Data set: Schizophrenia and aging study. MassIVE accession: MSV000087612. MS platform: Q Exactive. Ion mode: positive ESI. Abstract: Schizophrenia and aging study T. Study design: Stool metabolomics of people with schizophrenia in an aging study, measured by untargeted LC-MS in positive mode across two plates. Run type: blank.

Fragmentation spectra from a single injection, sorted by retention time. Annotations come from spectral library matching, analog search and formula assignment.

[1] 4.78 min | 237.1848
(237.1848 100) C15H25O2+ (precursor)
(161.1322 42) C12H17+
(123.0807 38) C8H11O+
(121.1014 80) C9H13+
(109.1013 86) C8H13+
(107.0855 43) C8H11+
(95.0855 73) C7H11+
(81.0700 42) C6H9+
(69.0702 41) C5H9+
(57.0704 46) C4H9+
What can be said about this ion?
The ion is C15H25O2+.

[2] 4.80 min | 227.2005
(191.1797 60) C14H23+
(151.1482 86) C11H19+
(149.1326 53) C11H17+
(135.1170 51)
(123.1170 43) C9H15+
(121.1013 61) C9H13+
(109.1013 98) C8H13+
(95.0855 100) C7H11+
(83.0856 73) C6H11+
(69.0702 71) C5H9+
Annotation?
The ion is C14H27O2+.

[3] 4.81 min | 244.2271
(227.2006 67) C14H27O2+
(191.1797 100) C14H23+
(151.1483 68) C11H19+
(149.1326 38) C11H17+
(135.1171 36)
(123.1170 35) C9H15+
(121.1014 40) C9H13+
(109.1013 52) C8H13+
(95.0855 53) C7H11+
(83.0857 34) C6H11+
Best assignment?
The ion is C14H30NO2+.

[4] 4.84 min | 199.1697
(199.1698 57) C12H23O2+ (precursor)
(170.1779 20)
(158.0029 18)
(125.0028 24)
(111.1170 50) C8H15+
(106.9920 23)
(83.0856 18) C6H11+
(81.0700 17) C6H9+
(69.0702 100) C5H9+
(57.0704 29) C4H9+
What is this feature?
The ion is C12H23O2+.

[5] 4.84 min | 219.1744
(219.1743 100) C15H23O+ (precursor)
(203.1434 16) C14H19O+
(163.0753 21)
(123.0242 14)
(121.1012 3) C9H13+
(105.0335 45) C7H5O+
(95.0855 3) C7H11+
(90.9766 20)
(82.9449 5)
(57.0339 12) C3H5O+
Annotation?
The ion is C15H23O+.

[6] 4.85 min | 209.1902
(155.1068 26)
(146.0300 17)
(123.1169 21) C9H15+
(109.1013 37) C8H13+
(105.0336 67)
(95.0855 25) C7H11+
(83.0857 21) C6H11+
(81.0700 18) C6H9+
(69.0701 17) C5H9+
(57.0703 100) C4H9+
Identity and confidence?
The ion is C14H25O+.

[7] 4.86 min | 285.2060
(285.2061 53) C16H29O4+ (precursor)
(251.2003 49)
(249.1848 87) C16H25O2+
(121.1013 79) C9H13+
(109.1013 79) C8H13+
(95.0856 100) C7H11+
(81.0700 83) C6H9+
(69.0702 49) C5H9+
(67.0545 65) C5H7+
(57.0703 57) C4H9+
What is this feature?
The ion is C16H29O4+.

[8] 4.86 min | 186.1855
(186.1855 100) C11H24NO+ (precursor)
(145.1012 1)
(119.9753 2)
(117.1105 4)
(116.1071 57) C6H14NO+
(84.9598 2)
(71.0858 10) C5H11+
What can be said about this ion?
Ion C11H24NO+, likely [M+H]+ of C11H23NO; structure open.
Structure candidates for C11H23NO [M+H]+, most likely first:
4-methyl-N-(2-methylbutyl)pentanamide, CCC(C)CNC(=O)CCC(C)C: 0.18
CCC(C)CNC(=O)C(C)C(C)C (in silico): 0.13
N-[(2S)-2-methylbutyl]hexanamide, CCCCCC(=O)NCC(C)CC: 0.11
N-pentylhexanamide, CCCCCNC(=O)CCCCC: 0.05
3-methyl-N-(2-methylbutyl)pentanamide, CCC(C)CNC(=O)CC(C)CC: 0.03
none of these: 0.50

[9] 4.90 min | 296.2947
(296.2946 100) C19H38NO+ (precursor)
(279.2318 40)
(254.2839 40) C17H36N+
(111.1170 35) C8H15+
(97.1012 44) C7H13+
(95.0855 42) C7H11+
(83.0856 71) C6H11+
(71.0858 39) C5H11+
(69.0702 68) C5H9+
(57.0703 52) C4H9+
Which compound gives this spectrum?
The ion is C19H38NO+.

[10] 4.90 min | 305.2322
(200.1729 15)
(199.1697 100) C12H23O2+
(111.1169 17) C8H15+
(107.0704 11) C4H11O3+
(97.1012 21) C7H13+
(90.9766 20)
(89.0597 9) C4H9O2+
(83.0856 17) C6H11+
(69.0702 23) C5H9+
(57.0703 13) C4H9+
Which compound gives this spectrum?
Ion C16H33O5+, likely [M+H]+ of C16H32O5; structure open.

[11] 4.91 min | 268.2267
(251.2006 80) C16H27O2+
(135.1169 31) C10H15+
(123.1170 38) C9H15+
(121.1013 34) C9H13+
(109.1013 75) C8H13+
(107.0856 32) C8H11+
(95.0855 100) C7H11+
(81.0700 76) C6H9+
(69.0702 34) C5H9+
(67.0545 29) C5H7+
Annotation?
The ion is C16H30NO2+.

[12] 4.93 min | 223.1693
(223.1693 31) C14H23O2+ (precursor)
(159.9692 48)
(149.1325 28) C11H17+
(141.9588 77)
(123.0806 100) C8H11O+
(113.9638 80)
(109.1013 33) C8H13+
(95.0855 26) C7H11+
(85.0649 54) C5H9O+
(57.0703 76) C4H9+
Identity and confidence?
The ion is C14H23O2+.

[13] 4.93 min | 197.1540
(197.1540 100) C12H21O2+ (precursor)
(141.0912 99) C8H13O2+
(123.1169 15) C9H15+
(109.1013 23) C8H13+
(95.0855 40) C7H11+
(85.0649 15) C5H9O+
(83.0856 18) C6H11+
(81.0700 20) C6H9+
(69.0702 19) C5H9+
(57.0703 84) C4H9+
What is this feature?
Ion C12H21O2+, likely [M+H]+ of C12H20O2; structure open.

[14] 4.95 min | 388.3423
(335.2944 70) C22H39O2+
(123.0806 25) C8H11O+
(121.1014 28) C9H13+
(109.1014 50) C8H13+
(97.0649 34) C6H9O+
(95.0856 99) C7H11+
(89.0598 32)
(83.0856 45) C6H11+
(81.0700 100) C6H9+
(67.0545 36) C5H7+
What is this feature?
The ion is C22H46NO4+. Likely class: Fatty Acyls.

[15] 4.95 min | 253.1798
(253.1799 21) C15H25O3+ (precursor)
(237.1849 12)
(198.1211 13)
(197.1177 100) C11H17O3+
(193.1016 13)
(179.1068 15) C11H15O2+
(141.0549 43) C7H9O3+
(137.0966 12) C9H13O+
(109.1013 11) C8H13+
(57.0703 26) C4H9+
Annotation?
The ion is C15H25O3+.

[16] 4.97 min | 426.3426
(284.1787 5)
(283.1750 41) C12H27O7+
(196.1263 5)
(195.1232 13) C8H19O5+
(177.1123 13) C8H17O4+
(134.0894 5)
(133.0862 60) C6H13O3+
(123.0804 6) C8H11O+
(90.0630 5)
(89.0597 100) C4H9O2+
What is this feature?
Ion C21H48NO7+, likely [M+NH4]+ of C21H44O7; structure open. Likely class: Organooxygen compounds.
Structure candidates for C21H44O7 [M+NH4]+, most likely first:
CCCCCCC(CC)OCCOCCOCCOCCOCCOCCO: 0.07
CCCCCCCC(C)OCCOCCOCCOCCOCCOCCO (in silico): 0.06
CCCCCCCCCOCCOCCOCCOCCOCCOCCO: 0.05
CCCCC(CCCC)OCCOCCOCCOCCOCCOCCO (in silico): 0.04
CCCCCC(CCC)OCCOCCOCCOCCOCCOCCO: 0.03
none of these: 0.75

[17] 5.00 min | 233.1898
(233.1900 100) C16H25O+ (precursor)
(218.1621 3)
(217.1586 12) C15H21O+
(215.1430 2)
(161.0597 3)
(107.0704 5)
(89.0597 10)
(85.1012 4) C6H13+
(71.0858 12) C5H11+
(57.0704 14) C4H9+
Annotation?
The ion is C16H25O+.

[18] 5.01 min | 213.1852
(111.1170 35) C8H15+
(97.1012 100) C7H13+
(95.0856 71) C7H11+
(88.0757 35)
(85.0649 43) C5H9O+
(83.0856 60) C6H11+
(81.0701 39) C6H9+
(71.0858 45) C5H11+
(69.0702 65) C5H9+
(57.0703 50) C4H9+
What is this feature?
The ion is C13H25O2+.
Structure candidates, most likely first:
13-Hydroxytridecanoic acid, O=C(O)CCCCCCCCCCCCO as [M+H-H2O]+: 0.04
delta-Tridecalactone, CCCCCCCCC1CCCC(=O)O1 as [M+H]+: 0.04
8-hydroxytridecanoic acid, CCCCCC(O)CCCCCCC(=O)O as [M+H-H2O]+: 0.03
none of these: 0.89

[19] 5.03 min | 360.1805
(149.0598 48) C9H9O2+
(123.0806 44) C8H11O+
(113.0597 39) C6H9O2+
(109.1013 44) C8H13+
(99.0441 100) C5H7O2+
(97.0648 98) C6H9O+
(95.0856 71) C7H11+
(93.0698 37) C7H9+
(81.0700 40) C6H9+
(69.0701 41) C5H9+
What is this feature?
The ion is C20H26NO5+.

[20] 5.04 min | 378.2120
(151.0966 100) C6H15O4+
(123.0806 19) C8H11O+
(119.0857 24) C9H11+
(99.0441 35) C5H7O2+
(97.0648 36) C6H9O+
(89.0597 49) C4H9O2+
(85.0648 28) C5H9O+
(71.0494 20) C4H7O+
(57.0340 34) C3H5O+
(55.0547 19) C4H7+
Annotation?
Ion C17H32NO8+, likely [M+NH4]+ of C17H28O8; structure open.
Structure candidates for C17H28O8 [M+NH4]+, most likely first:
C(OCC(COCC1CO1)(COCC1CO1)COCC1CO1)C1CO1: 0.37
none of these: 0.63

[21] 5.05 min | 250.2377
(234.2143 4)
(233.2111 21) C13H29O3+
(108.0737 4)
(107.0704 100) C4H11O3+
(93.0366 4)
(90.0631 4)
(89.0597 85)
(85.1012 28) C6H13+
(71.0858 52) C5H11+
(57.0703 24) C4H9+
Annotation?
Ion C13H32NO3+, likely [M+NH4]+ of C13H28O3; structure open. Likely class: Organooxygen compounds.
Structure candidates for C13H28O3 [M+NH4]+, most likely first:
2-(2-nonoxyethoxy)ethanol, CCCCCCCCCOCCOCCO: 0.41
2-[2-(7-methyloctoxy)ethoxy]ethanol, CC(C)CCCCCCOCCOCCO: 0.09
2-[2-(6-methyloctoxy)ethoxy]ethanol, CCC(C)CCCCCOCCOCCO: 0.04
none of these: 0.46

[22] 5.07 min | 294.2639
(277.2373 21) C15H33O4+
(151.0966 63) C6H15O4+
(133.0862 27)
(107.0704 6) C4H11O3+
(90.9766 6)
(90.0631 5)
(89.0597 100)
(85.1013 22) C6H13+
(71.0858 36) C5H11+
(57.0703 17) C4H9+
Annotation?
Ion C15H36NO4+, likely [M+NH4]+ of C15H32O4; structure open. Likely class: Organooxygen compounds.
Structure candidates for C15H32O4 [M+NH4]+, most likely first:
2-[2-(2-nonoxyethoxy)ethoxy]ethanol, CCCCCCCCCOCCOCCOCCO: 0.49
2-[2-[2-(7-methyloctoxy)ethoxy]ethoxy]ethanol, CC(C)CCCCCCOCCOCCOCCO: 0.04
2-[2-[2-(6-methyloctoxy)ethoxy]ethoxy]ethanol, CCC(C)CCCCCOCCOCCOCCO: 0.04
none of these: 0.43

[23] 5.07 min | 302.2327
(212.2373 15) C14H30N+
(131.0705 56) C6H11O3+
(113.0598 100) C6H9O2+
(109.1014 16) C8H13+
(95.0855 36) C7H11+
(95.0491 27) C6H7O+
(91.0542 28) C7H7+
(85.0648 41) C5H9O+
(81.0700 33) C6H9+
(67.0545 79) C5H7+
Annotation?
The ion is C16H32NO4+.

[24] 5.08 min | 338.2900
(322.2670 7)
(321.2635 28) C17H37O5+
(195.1231 28) C8H19O5+
(177.1123 7)
(133.0862 36)
(107.0703 5) C4H11O3+
(89.0597 100)
(85.1012 18) C6H13+
(71.0858 32) C5H11+
(57.0703 16) C4H9+
Annotation?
Ion C17H40NO5+, likely [M+NH4]+ of C17H36O5; structure open. Likely class: Organooxygen compounds.
Structure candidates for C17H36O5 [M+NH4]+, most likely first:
2-[2-[2-(2-nonoxyethoxy)ethoxy]ethoxy]ethanol, CCCCCCCCCOCCOCCOCCOCCO: 0.29
2-[2-[2-[2-(7-methyloctoxy)ethoxy]ethoxy]ethoxy]ethanol, CC(C)CCCCCCOCCOCCOCCOCCO: 0.18
2-[2-[2-[2-(6-methyloctoxy)ethoxy]ethoxy]ethoxy]ethanol, CCC(C)CCCCCOCCOCCOCCOCCO: 0.09
none of these: 0.44

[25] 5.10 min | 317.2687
(123.1169 36)
(109.1013 61) C8H13+
(97.1012 78) C7H13+
(95.0855 97) C7H11+
(83.0856 86) C6H11+
(81.0700 100) C6H9+
(71.0858 58) C5H11+
(69.0702 88) C5H9+
(67.0545 34) C5H7+
(57.0703 79) C4H9+
Annotation?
Tentative: 9,10-Dihydroxystearic acid (C18H36O4, [M+H]+), CCCCCCCCC(O)C(O)CCCCCCCC(=O)O, or a close isomer. In shorthand, FA 18:0;O2. Branching and double-bond position are not determined by this spectrum. (Lipids and lipid-like molecules / Fatty Acyls)

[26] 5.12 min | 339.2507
(339.2506 100) C18H36NaO4+ (precursor)
(322.2668 4)
(321.2632 9)
(195.1231 11)
(133.0862 15)
(90.0631 4)
(89.0597 41)
(85.1013 8) C6H13+
(71.0858 14) C5H11+
(57.0703 7) C4H9+
Best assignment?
Ion C18H36NaO4+, likely [M+Na]+ of C18H36O4; structure open.

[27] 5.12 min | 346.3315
(346.3315 100) C20H44NO3+ (precursor)
(299.3140 9)
(298.3102 29) C19H40NO+
(122.0814 7) C4H12NO3+
(113.0598 7) C6H9O2+
(109.1012 8) C8H13+
(95.0855 10) C7H11+
(88.0757 8) C4H10NO+
(74.0603 8) C3H8NO+
(57.0704 11) C4H9+
Identity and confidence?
The ion is C20H44NO3+.

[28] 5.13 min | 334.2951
(299.2581 67) C18H35O3+
(245.2263 61) C18H29+
(109.1013 73) C8H13+
(97.1012 100) C7H13+
(95.0855 85) C7H11+
(83.0857 90) C6H11+
(81.0700 89) C6H9+
(71.0858 58) C5H11+
(69.0702 93) C5H9+
(57.0703 70) C4H9+
Best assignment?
Tentative: 9,10-Dihydroxystearic acid (C18H36O4, [M+NH4]+), CCCCCCCCC(O)C(O)CCCCCCCC(=O)O, or a close isomer. Lipid shorthand: FA 18:0;O2. Branching and double-bond position are not determined by this spectrum. (Fatty Acyls)

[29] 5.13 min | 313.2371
(295.2268 100) C18H31O3+
(279.2316 60)
(277.2164 52) C18H29O2+
(149.0599 50)
(135.1170 44) C10H15+
(121.1013 39) C9H13+
(109.1013 64) C8H13+
(95.0855 66) C7H11+
(81.0700 63) C6H9+
(57.0703 73) C4H9+
What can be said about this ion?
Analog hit: FA 18:2;O | [M+H]+ | delta +15.9949 | +O. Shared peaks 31, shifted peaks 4. Likely C18H32O4, observed as [M+H]+. Treat the relationship as a lead only.

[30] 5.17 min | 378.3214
(311.1263 26)
(211.2059 61)
(151.0965 100) C6H15O4+
(123.1172 14) C9H15+
(111.0807 11) C7H11O+
(109.1015 20) C8H13+
(97.1013 11) C7H13+
(95.0856 19) C7H11+
(89.0597 49)
(57.0704 12) C4H9+
Identity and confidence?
Ion C20H44NO5+, likely [M+NH4]+ of C20H40O5; structure open.

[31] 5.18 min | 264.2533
(247.2266 20) C14H31O3+
(109.1013 13) C8H13+
(107.0703 55) C4H11O3+
(95.0855 13) C7H11+
(89.0597 44)
(85.1012 99) C6H13+
(81.0700 9) C6H9+
(71.0858 100) C5H11+
(69.0703 8) C5H9+
(57.0703 83) C4H9+
Best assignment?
Ion C14H34NO3+, likely [M+NH4]+ of C14H30O3; structure open.
Structure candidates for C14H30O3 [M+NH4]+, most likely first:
2-(2-decoxyethoxy)ethanol, CCCCCCCCCCOCCOCCO: 0.24
2-[2-(8-methylnonoxy)ethoxy]ethanol, CC(C)CCCCCCCOCCOCCO: 0.08
2-[2-(7-methylnonoxy)ethoxy]ethanol, CCC(C)CCCCCCOCCOCCO: 0.04
none of these: 0.64

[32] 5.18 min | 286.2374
(269.2112 33) C16H29O3+
(251.2005 78) C16H27O2+
(147.1170 21) C11H15+
(109.1013 30) C8H13+
(95.0856 39) C7H11+
(86.0601 100)
(85.0649 20) C5H9O+
(81.0699 29) C6H9+
(69.0702 22) C5H9+
(57.0704 31) C4H9+
Best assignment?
The ion is C16H32NO3+.

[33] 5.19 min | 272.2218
(237.1848 32) C15H25O2+
(209.1902 77) C14H25O+
(123.1169 22) C9H15+
(109.1012 31) C8H13+
(97.0648 22) C6H9O+
(95.0856 31) C7H11+
(90.9766 21)
(83.0856 21) C6H11+
(81.0700 23) C6H9+
(57.0703 100) C4H9+
What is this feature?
The ion is C15H30NO3+.

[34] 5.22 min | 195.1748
(195.1747 56) C13H23O+ (precursor)
(167.0703 24)
(139.1120 100) C9H15O+
(121.1013 13) C9H13+
(113.9639 31)
(109.1011 12) C8H13+
(95.0491 22) C6H7O+
(91.0574 24)
(89.0598 14)
(57.0703 31) C4H9+
Best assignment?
Ion C13H23O+, likely [M+H]+ of C13H22O; structure open.

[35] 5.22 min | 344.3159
(344.3146 22) C20H42NO3+ (precursor)
(283.2632 33) C18H35O2+
(109.1013 24) C8H13+
(106.0864 25) C4H12NO2+
(97.1012 23) C7H13+
(95.0855 39) C7H11+
(95.0160 24)
(88.0757 100) C4H10NO+
(83.0855 21) C6H11+
(81.0700 38) C6H9+
Which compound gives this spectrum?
The ion is C20H42NO3+.

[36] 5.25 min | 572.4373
(416.2573 2)
(415.2520 8)
(177.1122 12) C8H17O4+
(134.0896 5)
(133.0862 54) C6H13O3+
(97.0648 2)
(90.0631 3)
(89.0597 100) C4H9O2+
(87.0441 6) C4H7O2+
(57.0703 2)
What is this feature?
Ion C28H62NO10+, likely [M+NH4]+ of C28H58O10; structure open. Likely class: Organooxygen compounds.
Structure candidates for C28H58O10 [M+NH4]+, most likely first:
CCCCCCCCCCOCCOCCOCCOCCOCCOCCOCCOCCOCCO: 0.13
CCCCCCC(CCC)OCCOCCOCCOCCOCCOCCOCCOCCOCCO: 0.05
CCCCCCCCC(C)OCCOCCOCCOCCOCCOCCOCCOCCOCCO (in silico): 0.04
none of these: 0.78

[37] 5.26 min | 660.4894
(611.1047 6)
(295.2263 9) C18H31O3+
(223.2699 6)
(177.1123 14) C8H17O4+
(134.0894 7)
(133.0861 70) C6H13O3+
(123.0804 7) C8H11O+
(91.8892 6)
(89.0597 100) C4H9O2+
(87.0440 10) C4H7O2+
Identity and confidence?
Ion C32H70NO12+, likely [M+NH4]+ of C32H66O12; structure open. Likely class: Organooxygen compounds.
Structure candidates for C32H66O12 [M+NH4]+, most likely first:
CCCCCCCCCCOCCOCCOCCOCCOCCOCCOCCOCCOCCOCCOCCO: 0.47
none of these: 0.53

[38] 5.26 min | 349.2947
(151.0966 93) C6H15O4+
(133.0860 26)
(123.0806 17) C8H11O+
(97.1011 39) C7H13+
(95.0855 19) C7H11+
(89.0597 100)
(83.0856 41) C6H11+
(81.0699 20) C6H9+
(69.0701 35) C5H9+
(57.0704 24) C4H9+
Which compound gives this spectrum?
Ion C19H41O5+, likely [M+H]+ of C19H40O5; structure open.
